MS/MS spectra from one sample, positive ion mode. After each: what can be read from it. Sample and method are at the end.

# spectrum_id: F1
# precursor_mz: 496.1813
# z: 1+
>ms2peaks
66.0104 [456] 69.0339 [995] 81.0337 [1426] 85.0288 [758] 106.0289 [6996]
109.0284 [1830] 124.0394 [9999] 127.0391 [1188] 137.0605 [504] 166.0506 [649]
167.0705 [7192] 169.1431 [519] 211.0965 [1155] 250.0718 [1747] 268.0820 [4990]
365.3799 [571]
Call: The ion is C23H30NO11+. RT 2.2 min.
Annotated peaks: 268.0820 = C12H14NO6+; 250.0718 = C12H12NO5+; 211.0965 = C11H15O4+; 167.0705 = C9H11O3+; 166.0506 = C8H8NO3+; 137.0605 = C8H9O2+; 127.0391 = C6H7O3+; 124.0394 = C6H6NO2+; 109.0284 = C6H5O2+; 106.0289 = C6H4NO+; 85.0288 = C4H5O2+; 81.0337 = C5H5O+; 69.0339 = C4H5O+

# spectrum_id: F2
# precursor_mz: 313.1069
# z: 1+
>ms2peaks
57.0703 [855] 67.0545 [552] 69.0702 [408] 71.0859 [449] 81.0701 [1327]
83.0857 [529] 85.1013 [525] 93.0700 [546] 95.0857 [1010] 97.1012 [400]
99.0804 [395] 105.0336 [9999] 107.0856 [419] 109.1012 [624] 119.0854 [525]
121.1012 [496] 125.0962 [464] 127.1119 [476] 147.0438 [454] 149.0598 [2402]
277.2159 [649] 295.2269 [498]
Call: The ion is C18H17O5+. RT 4.4 min.
Annotated peaks: 149.0598 = C9H9O2+; 147.0438 = C9H7O2+; 119.0854 = C9H11+; 107.0856 = C8H11+; 105.0336 = C7H5O+; 95.0857 = C7H11+; 93.0700 = C7H9+; 83.0857 = C6H11+; 81.0701 = C6H9+; 69.0702 = C5H9+; 67.0545 = C5H7+; 57.0703 = C4H9+

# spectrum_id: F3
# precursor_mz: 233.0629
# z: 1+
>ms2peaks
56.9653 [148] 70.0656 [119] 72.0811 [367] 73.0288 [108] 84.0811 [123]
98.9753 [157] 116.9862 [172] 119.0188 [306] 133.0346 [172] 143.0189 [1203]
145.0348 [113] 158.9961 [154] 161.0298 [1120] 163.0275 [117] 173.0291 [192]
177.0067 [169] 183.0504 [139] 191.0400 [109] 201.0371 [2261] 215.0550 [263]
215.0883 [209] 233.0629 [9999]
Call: Likely formula C7H14O7 ([M+Na]+, ion C7H14NaO7+). RT 0.3 min.
Ranked candidates for C7H14O7 [M+Na]+: 0.19 1-methoxycyclohexane-1,2,3,4,5,6-hexol, COC1(O)C(O)C(O)C(O)C(O)C1O; 0.09 6-(hydroxymethyl)-2-methoxyoxane-2,3,4,5-tetrol, COC1(O)OC(CO)C(O)C(O)C1O; 0.04 6-(hydroxymethyl)-6-methoxyoxane-2,3,4,5-tetrol, COC1(CO)OC(O)C(O)C(O)C1O; 0.04 2-(hydroxymethyl)-6-methoxyoxane-2,3,4,5-tetrol, COC1OC(O)(CO)C(O)C(O)C1O; 0.64 something else
Annotated peaks: 233.0629 = C7H14NaO7+ precursor; 201.0371 = C6H10NaO6+ loss of CH4O; 183.0504 = C5H11O7+ loss of C2H3Na; 143.0189 = C2H7O7+ loss of C5H7Na; 73.0288 = C3H5O2+

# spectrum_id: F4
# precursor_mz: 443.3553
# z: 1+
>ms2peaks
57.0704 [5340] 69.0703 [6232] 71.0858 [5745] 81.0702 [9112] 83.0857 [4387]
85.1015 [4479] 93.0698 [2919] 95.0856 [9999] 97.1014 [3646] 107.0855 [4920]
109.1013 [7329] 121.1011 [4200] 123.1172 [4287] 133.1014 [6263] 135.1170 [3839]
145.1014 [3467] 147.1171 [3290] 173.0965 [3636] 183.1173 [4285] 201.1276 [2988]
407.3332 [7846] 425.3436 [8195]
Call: Level 4: C26H51O3S+. RT 6.3 min.
Annotated peaks: 407.3332 = C26H47OS+ loss of 2 H2O; 147.1171 = C11H15+; 145.1014 = C11H13+; 135.1170 = C10H15+; 133.1014 = C10H13+; 123.1172 = C9H15+; 121.1011 = C9H13+; 109.1013 = C8H13+; 107.0855 = C8H11+; 97.1014 = C7H13+; 95.0856 = C7H11+; 93.0698 = C7H9+; 85.1015 = C6H13+; 83.0857 = C6H11+; 81.0702 = C6H9+; 71.0858 = C5H11+; 69.0703 = C5H9+; 57.0704 = C4H9+

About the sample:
Organism: Homo sapiens
Acquired on: Q Exactive
Method: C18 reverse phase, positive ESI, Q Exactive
Clinical group: Staphylococcus aureus device infection
Extract: ethanol-water (1:1)
Treatment: bacteriophage therapy with antibiotics
Time: day 17
Material: skin swab
Data set: Bacteriophage
Keywords: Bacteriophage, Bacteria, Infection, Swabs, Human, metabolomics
